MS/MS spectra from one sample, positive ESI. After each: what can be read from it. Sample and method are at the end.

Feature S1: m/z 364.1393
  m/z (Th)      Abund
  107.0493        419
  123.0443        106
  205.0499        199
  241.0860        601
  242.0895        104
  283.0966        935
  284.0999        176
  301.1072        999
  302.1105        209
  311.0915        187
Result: C18H22NO7+; most likely C18H18O7 as [M+NH4]+. No structure assigned. Observed at 2.9 min.
Assigned peaks: 107.0493 C7H7O+; 123.0443 C7H7O2+; 205.0499 C11H9O4+; 241.0860 C15H13O3+; 283.0966 C17H15O4+; 301.1072 C17H17O5+; 311.0915 C18H15O5+

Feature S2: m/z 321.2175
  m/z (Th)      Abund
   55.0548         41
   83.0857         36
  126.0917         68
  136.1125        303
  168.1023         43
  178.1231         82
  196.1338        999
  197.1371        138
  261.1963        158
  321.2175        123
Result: Best ion formula, uncertain: C18H29N2O3+. Observed at 3.8 min.
Assigned peaks: 55.0548 C4H7+; 126.0917 C7H12NO+; 136.1125 C9H14N+; 168.1023 C9H14NO2+; 178.1231 C11H16NO+; 196.1338 C11H18NO2+; 261.1963 C16H25N2O+; 321.2175 precursor

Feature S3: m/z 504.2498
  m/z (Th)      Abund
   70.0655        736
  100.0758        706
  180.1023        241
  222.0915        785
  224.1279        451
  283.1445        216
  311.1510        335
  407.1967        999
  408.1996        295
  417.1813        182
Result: C29H34N3O5+; most likely C29H33N3O5 as [M+H]+. No structure assigned. Observed at 3.9 min.
Chance of each structure for C29H33N3O5 [M+H]+: 0.09 COc1ccccc1OCCNCC(COc1cccc2[nH]c3ccccc3c12)OC(=O)C1CCCN1 (in silico); 0.08 COc1ccccc1OCCN(CC(O)COc1cccc2[nH]c3ccccc3c12)C(=O)C1CCCN1 (in silico); 0.83 not listed
Assigned peaks: 70.0655 C4H8N+; 100.0758 C5H10NO+; 180.1023 C10H14NO2+; 222.0915 C15H12NO+; 224.1279 C12H18NO3+; 283.1445 C17H19N2O2+; 311.1510 C19H21NO3+•; 407.1967 C24H27N2O4+; 417.1813 C25H25N2O4+

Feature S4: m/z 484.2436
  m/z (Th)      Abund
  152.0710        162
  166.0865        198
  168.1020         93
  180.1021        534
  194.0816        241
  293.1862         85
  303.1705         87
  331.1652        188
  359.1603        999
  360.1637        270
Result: C26H34N3O6+; most likely C26H33N3O6 as [M+H]+. No structure assigned. Likely class: Tetrapyrroles and derivatives. Observed at 3.7 min.
Assigned peaks: 152.0710 C8H10NO2+; 166.0865 C9H12NO2+; 168.1020 C9H14NO2+; 180.1021 C10H14NO2+; 194.0816 C10H12NO3+; 293.1862 C16H25N2O3+; 303.1705 C17H23N2O3+; 331.1652 C18H23N2O4+; 359.1603 C19H23N2O5+

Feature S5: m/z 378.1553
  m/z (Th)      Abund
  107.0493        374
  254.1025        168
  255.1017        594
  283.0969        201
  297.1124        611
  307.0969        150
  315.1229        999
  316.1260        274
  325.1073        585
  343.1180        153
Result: C19H24NO7+; most likely C19H20O7 as [M+NH4]+. No structure assigned. Observed at 3.2 min.
Assigned peaks: 107.0493 C7H7O+; 254.1025 C12H16NO5+; 255.1017 C16H15O3+; 283.0969 C17H15O4+; 297.1124 C18H17O4+; 307.0969 C19H15O4+; 315.1229 C18H19O5+; 325.1073 C19H17O5+; 343.1180 C19H19O6+

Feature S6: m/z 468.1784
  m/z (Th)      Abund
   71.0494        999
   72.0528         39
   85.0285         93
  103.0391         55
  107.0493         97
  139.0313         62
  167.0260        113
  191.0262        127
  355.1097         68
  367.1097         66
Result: Formula C23H27ClO7, ion [M+NH4]+. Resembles Empagliflozin (c1cc(C2OC(CO)C(O)C(O)C2O)cc(Cc2ccc(OC3CCOC3)cc2)c1Cl) but not peak for peak; possibly an isomer. (Organic oxygen compounds > Organooxygen compounds). Observed at 3.7 min.
Assigned peaks: 71.0494 C4H7O+; 85.0285 C4H5O2+; 107.0493 C7H7O+; 139.0313 C8H8Cl+; 167.0260 C9H8ClO+; 191.0262 C11H8ClO+; 355.1097 C21H20ClO3+; 367.1097 C22H20ClO3+

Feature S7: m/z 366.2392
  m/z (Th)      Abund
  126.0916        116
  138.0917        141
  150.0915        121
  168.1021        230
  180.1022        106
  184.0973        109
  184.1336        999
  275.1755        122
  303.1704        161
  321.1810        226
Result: Formula C19H31N3O4 ([M+H]+), rings plus double bonds: 6. No structure assigned. Observed at 3.3 min.
Assigned peaks: 126.0916 C7H12NO+; 138.0917 C8H12NO+; 150.0915 C9H12NO+; 168.1021 C9H14NO2+; 180.1022 C10H14NO2+; 184.0973 C9H14NO3+; 184.1336 C10H18NO2+; 275.1755 C16H23N2O2+; 303.1704 C17H23N2O3+; 321.1810 C17H25N2O4+

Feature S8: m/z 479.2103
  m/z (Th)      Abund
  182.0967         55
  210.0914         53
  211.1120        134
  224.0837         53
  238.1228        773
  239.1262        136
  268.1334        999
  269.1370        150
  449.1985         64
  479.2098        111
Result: C28H32ClN2O3+; most likely C28H31ClN2O3 as [M+H]+. No structure assigned. Likely class: Benzene and substituted derivatives. Observed at 3.6 min.
Assigned peaks: 182.0967 C13H12N+; 210.0914 C14H12NO+; 211.1120 C15H15O+; 224.0837 C12H15ClNO+; 238.1228 C16H16NO+; 268.1334 C17H18NO2+; 449.1985 C27H30ClN2O2+; 479.2098 precursor

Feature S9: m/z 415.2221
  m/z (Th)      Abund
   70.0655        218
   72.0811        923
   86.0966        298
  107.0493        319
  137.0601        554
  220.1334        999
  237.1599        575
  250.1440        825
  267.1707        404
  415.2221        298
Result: C23H31N2O5+; most likely C23H30N2O5 as [M+H]+. No structure assigned. Likely class: Phenols. Observed at 3.1 min.
Chance of each structure for C23H30N2O5 [M+H]+: 0.21 COc1cc(CCC(=O)NCCCCNC(=O)CCc2ccc(O)cc2)ccc1O (in silico); 0.79 not listed
Assigned peaks: 70.0655 C4H8N+; 72.0811 C4H10N+; 86.0966 C5H12N+; 107.0493 C7H7O+; 137.0601 C8H9O2+; 220.1334 C13H18NO2+; 237.1599 C13H21N2O2+; 250.1440 C14H20NO3+; 267.1707 C14H23N2O3+; 415.2221 precursor

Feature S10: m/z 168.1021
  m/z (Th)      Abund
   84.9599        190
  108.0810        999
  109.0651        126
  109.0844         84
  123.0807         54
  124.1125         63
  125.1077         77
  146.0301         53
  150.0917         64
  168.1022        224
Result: C9H14NO2+; most likely C9H13NO2 as [M+H]+. No structure assigned. Observed at 3.2 min.
Assigned peaks: 108.0810 C7H10N+; 109.0651 C7H9O+; 123.0807 C8H11O+; 124.1125 C8H14N+; 150.0917 C9H12NO+; 168.1022 precursor

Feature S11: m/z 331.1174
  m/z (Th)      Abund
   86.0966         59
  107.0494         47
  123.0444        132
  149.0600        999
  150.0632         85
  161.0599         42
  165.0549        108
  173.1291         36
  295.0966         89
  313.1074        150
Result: C18H19O6+; most likely C18H18O6 as [M+H]+. No structure assigned. Likely class: Furanoid lignans. Observed at 2.9 min.
Chance of each structure for C18H18O6 [M+H]+: 0.13 3,4-bis[(3,4-dihydroxyphenyl)methyl]oxolan-2-one, O=C1OCC(Cc2ccc(O)c(O)c2)C1Cc1ccc(O)c(O)c1; 0.06 O=C1OCC(Cc2cc(O)cc(O)c2)C1Cc1cc(O)cc(O)c1 (in silico); 0.81 not listed
Assigned peaks: 107.0494 C7H7O+; 123.0444 C7H7O2+; 149.0600 C9H9O2+; 161.0599 C10H9O2+; 165.0549 C9H9O3+; 295.0966 C18H15O4+; 313.1074 C18H17O5+

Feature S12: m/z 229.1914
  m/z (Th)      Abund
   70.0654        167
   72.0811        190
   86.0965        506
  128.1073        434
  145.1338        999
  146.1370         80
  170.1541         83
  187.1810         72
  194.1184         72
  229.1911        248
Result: Level 3: related to the [M+H]+ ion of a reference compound, CCC(=O)NCCCCCNC(C)=O, with +C2H4 (+28.0313 Da). 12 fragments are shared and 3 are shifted. So [M+H]+ of C12H24N2O2. The formula is firmer than the structure. Observed at 2.7 min.
Assigned peaks: 70.0654 C4H8N+; 72.0811 C4H10N+; 86.0965 C5H12N+; 128.1073 C7H14NO+; 145.1338 C7H17N2O+; 170.1541 C10H20NO+; 187.1810 C10H23N2O+; 229.1911 precursor

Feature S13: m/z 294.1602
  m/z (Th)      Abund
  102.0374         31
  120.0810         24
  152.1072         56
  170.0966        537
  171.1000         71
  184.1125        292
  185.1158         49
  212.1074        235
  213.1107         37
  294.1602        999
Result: Level 2: ondansetron | C18H19N3O | [M+H]+ | Cc1nccn1CC1CCc2c(c3ccccc3n2C)C1=O. Belongs to Indoles and derivatives. Observed at 2.9 min.
Assigned peaks: 170.0966 C12H12N+; 184.1125 C13H14N+; 212.1074 C14H14NO+ from *CC1CCc2c(c3ccccc3n2C)C1=O; 294.1602 precursor

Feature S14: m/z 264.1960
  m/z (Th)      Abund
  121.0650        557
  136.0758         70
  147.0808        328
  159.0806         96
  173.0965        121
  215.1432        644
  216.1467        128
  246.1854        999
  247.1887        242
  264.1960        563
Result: Tentative: N-Desmethylvenlafaxine (C16H25NO2, [M+H]+), CNCC(c1ccc(OC)cc1)C1(O)CCCCC1, or a close isomer. Compound class: Benzenoids > Phenol ethers. Observed at 3.0 min.
Assigned peaks: 121.0650 C8H9O+; 147.0808 C10H11O+; 215.1432 C15H19O+; 246.1854 C16H24NO+; 264.1960 precursor

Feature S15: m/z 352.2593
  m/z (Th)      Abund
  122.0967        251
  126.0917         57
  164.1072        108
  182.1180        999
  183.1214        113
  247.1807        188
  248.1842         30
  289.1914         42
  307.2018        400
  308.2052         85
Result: Best ion formula, uncertain: C19H34N3O3+. Observed at 3.7 min.
Assigned peaks: 122.0967 C8H12N+; 126.0917 C7H12NO+; 164.1072 C10H14NO+; 182.1180 C10H16NO2+; 247.1807 C15H23N2O+; 289.1914 C17H25N2O2+; 307.2018 C17H27N2O3+

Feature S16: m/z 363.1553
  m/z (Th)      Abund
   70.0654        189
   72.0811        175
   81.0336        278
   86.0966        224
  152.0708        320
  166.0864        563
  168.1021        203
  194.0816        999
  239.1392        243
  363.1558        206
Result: Best ion formula, uncertain: C18H23N2O6+. Observed at 2.8 min.
Assigned peaks: 70.0654 C4H8N+; 72.0811 C4H10N+; 81.0336 C5H5O+; 86.0966 C5H12N+; 152.0708 C8H10NO2+; 166.0864 C9H12NO2+; 168.1021 C9H14NO2+; 194.0816 C10H12NO3+; 239.1392 C12H19N2O3+; 363.1558 precursor

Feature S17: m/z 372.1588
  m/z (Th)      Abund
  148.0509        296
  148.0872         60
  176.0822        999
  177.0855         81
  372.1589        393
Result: Trazodone, O=c1n(CCCN2CCN(c3cccc(Cl)c3)CC2)nc2ccccn12; C19H22ClN5O, [M+H]+. No standard was run. Likely class: Diazinanes. Observed at 3.1 min.
Chance of each structure for C19H22ClN5O [M+H]+: 1.00 Trazodone, O=c1n(CCCN2CCN(c3cccc(Cl)c3)CC2)nc2ccccn12; 0.00 not listed
Assigned peaks: 148.0509 C7H6N3O+ from *Cn1nc2ccccn2c1=O; 148.0872 C8H10N3+; 176.0822 C9H10N3O+ from *CCCn1nc2ccccn2c1=O; 372.1589 precursor

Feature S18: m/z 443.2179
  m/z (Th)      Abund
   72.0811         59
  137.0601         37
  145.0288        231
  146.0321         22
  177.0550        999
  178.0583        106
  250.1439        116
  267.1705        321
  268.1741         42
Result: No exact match. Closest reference: Diferuloyl putrescine, COc1cc(C=CC(=O)NCCCCNC(=O)C=Cc2ccc(O)c(OC)c2)ccc1O ([M+H]+ 441.2020), shifted by +2.0157 (+H2). (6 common, 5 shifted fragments) So [M+H]+ of C24H30N2O6. Reads as two more hydrogens (a reduced form). Treat the relationship as a lead only. Observed at 3.3 min.
Assigned peaks: 145.0288 C9H5O2+; 177.0550 C10H9O3+; 250.1439 C14H20NO3+; 267.1705 C14H23N2O3+

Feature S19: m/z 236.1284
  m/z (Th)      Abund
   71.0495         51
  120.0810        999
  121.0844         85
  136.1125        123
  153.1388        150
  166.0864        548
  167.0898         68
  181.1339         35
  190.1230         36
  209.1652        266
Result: Tentative: Phe-C4:0 (C13H17NO3, [M+H]+), CCCC(=O)NC(Cc1ccccc1)C(=O)O, or a close isomer. Observed at 3.3 min.
Assigned peaks: 71.0495 C4H7O+; 120.0810 C8H10N+; 166.0864 C9H12NO2+; 190.1230 C12H16NO+

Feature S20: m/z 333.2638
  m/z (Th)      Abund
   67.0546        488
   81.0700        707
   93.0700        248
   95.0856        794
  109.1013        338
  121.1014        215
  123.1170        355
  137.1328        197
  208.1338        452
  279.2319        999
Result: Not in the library, but it fragments like FA 18:1;O2 offset by +18.0106 = +H2O. 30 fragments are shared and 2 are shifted. Ion formula C18H37O5+. The scaffold is a hypothesis. Observed at 4.0 min.
Assigned peaks: 67.0546 C5H7+; 81.0700 C6H9+; 93.0700 C7H9+; 95.0856 C7H11+; 109.1013 C8H13+; 121.1014 C9H13+; 123.1170 C9H15+; 137.1328 C10H17+; 279.2319 C18H31O2+

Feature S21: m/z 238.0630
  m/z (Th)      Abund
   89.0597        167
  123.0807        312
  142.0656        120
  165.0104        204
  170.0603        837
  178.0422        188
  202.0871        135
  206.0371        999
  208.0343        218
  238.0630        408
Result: C12H13ClNO2+; most likely C12H12ClNO2 as [M+H]+. No structure assigned. Observed at 3.7 min.
Assigned peaks: 123.0807 C8H11O+; 142.0656 C10H8N+; 165.0104 C9H6ClO+; 170.0603 C11H8NO+; 178.0422 C10H9ClN+; 202.0871 C12H12NO2+; 206.0371 C11H9ClNO+; 238.0630 precursor

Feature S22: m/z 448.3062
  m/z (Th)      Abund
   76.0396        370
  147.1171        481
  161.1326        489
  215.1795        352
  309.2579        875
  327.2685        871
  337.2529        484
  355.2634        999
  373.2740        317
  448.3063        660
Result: The ion is C26H42NO5+. Likely class: Steroids and steroid derivatives. Observed at 4.0 min.
Assigned peaks: 76.0396 C2H6NO2+; 147.1171 C11H15+; 161.1326 C12H17+; 215.1795 C16H23+; 309.2579 C23H33+; 327.2685 C23H35O+; 337.2529 C24H33O+; 355.2634 C24H35O2+; 373.2740 C24H37O3+; 448.3063 precursor

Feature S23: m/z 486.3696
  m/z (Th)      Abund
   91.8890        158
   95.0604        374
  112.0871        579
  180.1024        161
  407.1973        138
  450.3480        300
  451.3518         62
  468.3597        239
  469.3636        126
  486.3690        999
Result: C29H48N3O3+; most likely C29H47N3O3 as [M+H]+. No structure assigned. Likely class: Steroids and steroid derivatives. Observed at 3.9 min.
Chance of each structure for C29H47N3O3 [M+H]+: 0.10 CC(CCC(=O)NCCc1cnc[nH]1)C1CCC2C3CC(O)C4CC(O)CCC4(C)C3CCC12C (in silico); 0.90 not listed
Assigned peaks: 95.0604 C5H7N2+; 112.0871 C5H10N3+; 180.1024 C10H14NO2+; 450.3480 C29H44N3O+; 468.3597 C29H46N3O2+; 486.3690 precursor

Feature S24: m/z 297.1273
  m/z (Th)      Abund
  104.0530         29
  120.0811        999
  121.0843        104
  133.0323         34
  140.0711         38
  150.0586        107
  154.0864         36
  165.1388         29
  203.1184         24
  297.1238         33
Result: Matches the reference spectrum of H-Phe-Met-OH. Formula C14H20N2O3S, ion [M+H]+, structure C(=O)(NC(CCSC)C(=O)O)C(N)Cc1ccccc1. Class: Organic acids and derivatives / Carboxylic acids and derivatives. Observed at 2.7 min.
Assigned peaks: 104.0530 C4H10NS+; 120.0811 C8H10N+ phenylalanine immonium; 133.0323 C5H9O2S+ from *C(CCSC)C(=O)O; 150.0586 C5H12NO2S+ from *NC(CCSC)C(=O)O; 203.1184 C12H15N2O+; 297.1238 precursor

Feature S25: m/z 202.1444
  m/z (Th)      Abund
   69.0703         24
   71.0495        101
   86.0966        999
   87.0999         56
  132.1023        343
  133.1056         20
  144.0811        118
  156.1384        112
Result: C10H20NO3+; most likely C10H19NO3 as [M+H]+. No structure assigned. Likely class: Carboxylic acids and derivatives. Observed at 3.1 min.
Assigned peaks: 71.0495 C4H7O+; 86.0966 C5H12N+; 132.1023 C6H14NO2+; 156.1384 C9H18NO+

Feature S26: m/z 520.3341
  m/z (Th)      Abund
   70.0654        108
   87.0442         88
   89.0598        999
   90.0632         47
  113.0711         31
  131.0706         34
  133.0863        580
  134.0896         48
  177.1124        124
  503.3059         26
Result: The ion is C22H50NO12+. Likely class: Organooxygen compounds. Observed at 2.7 min.
Assigned peaks: 87.0442 C4H7O2+; 89.0598 C4H9O2+; 133.0863 C6H13O3+; 177.1124 C8H17O4+

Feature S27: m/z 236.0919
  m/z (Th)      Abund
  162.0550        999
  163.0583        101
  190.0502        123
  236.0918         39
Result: C12H14NO4+; most likely C12H13NO4 as [M+H]+. No structure assigned. Observed at 3.0 min.
Chance of each structure for C12H13NO4 [M+H]+: 0.11 CCOC(=O)CC1C(=O)Nc2ccc(O)cc21 (in silico); 0.89 not listed
Assigned peaks: 162.0550 C9H8NO2+; 190.0502 C10H8NO3+; 236.0918 precursor

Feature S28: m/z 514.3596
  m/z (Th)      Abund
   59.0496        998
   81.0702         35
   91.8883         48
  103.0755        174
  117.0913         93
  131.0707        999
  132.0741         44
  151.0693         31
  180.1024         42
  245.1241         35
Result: C24H52NO10+; most likely C24H48O10 as [M+NH4]+. No structure assigned. Observed at 4.0 min.
Chance of each structure for C24H48O10 [M+NH4]+: 0.16 CC(O)COC(C)COC(C)COC(C)COC(C)COC(C)COC(C)COC(C)C(=O)O (in silico); 0.08 CC(O)COC(C)COC(C)COC(C)C(=O)OC(C)COC(C)COC(C)COC(C)CO; 0.04 CC(O)COC(C)COC(C)COC(C)COC(C)COC(C)COC(C)COCCC(=O)O; 0.72 not listed
Assigned peaks: 59.0496 C3H7O+; 103.0755 C5H11O2+; 117.0913 C6H13O2+; 131.0707 C6H11O3+; 180.1024 C10H14NO2+

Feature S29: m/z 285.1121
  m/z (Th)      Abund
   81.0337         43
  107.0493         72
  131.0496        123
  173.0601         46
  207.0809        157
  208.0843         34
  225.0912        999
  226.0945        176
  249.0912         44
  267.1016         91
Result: The ion is C17H17O4+. Observed at 3.1 min.
Assigned peaks: 81.0337 C5H5O+; 107.0493 C7H7O+; 131.0496 C9H7O+; 173.0601 C11H9O2+; 207.0809 C15H11O+; 225.0912 C15H13O2+; 249.0912 C17H13O2+; 267.1016 C17H15O3+

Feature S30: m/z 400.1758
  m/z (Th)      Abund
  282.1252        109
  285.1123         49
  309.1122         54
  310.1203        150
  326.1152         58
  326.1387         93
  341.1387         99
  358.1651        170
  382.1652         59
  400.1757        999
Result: C22H25NO6, seen as [M+H]+. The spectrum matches Colchicine, COc1cc2c(c(OC)c1OC)-c1ccc(OC)c(=O)cc1C(N=C(C)O)CC2 (MSI level 2). (Hydrocarbon derivatives / Tropones). Observed at 3.3 min.
Assigned peaks: 282.1252 C18H18O3+•; 285.1123 C17H17O4+; 309.1122 C19H17O4+; 310.1203 C19H18O4+•; 326.1152 C19H18O5+•; 326.1387 C19H20NO4+; 341.1387 C20H21O5+ from *C1CCc2cc(OC)c(OC)c(OC)c2-c2ccc(OC)c(=O)cc21; 358.1651 C20H24NO5+; 382.1652 C22H24NO5+; 400.1757 precursor
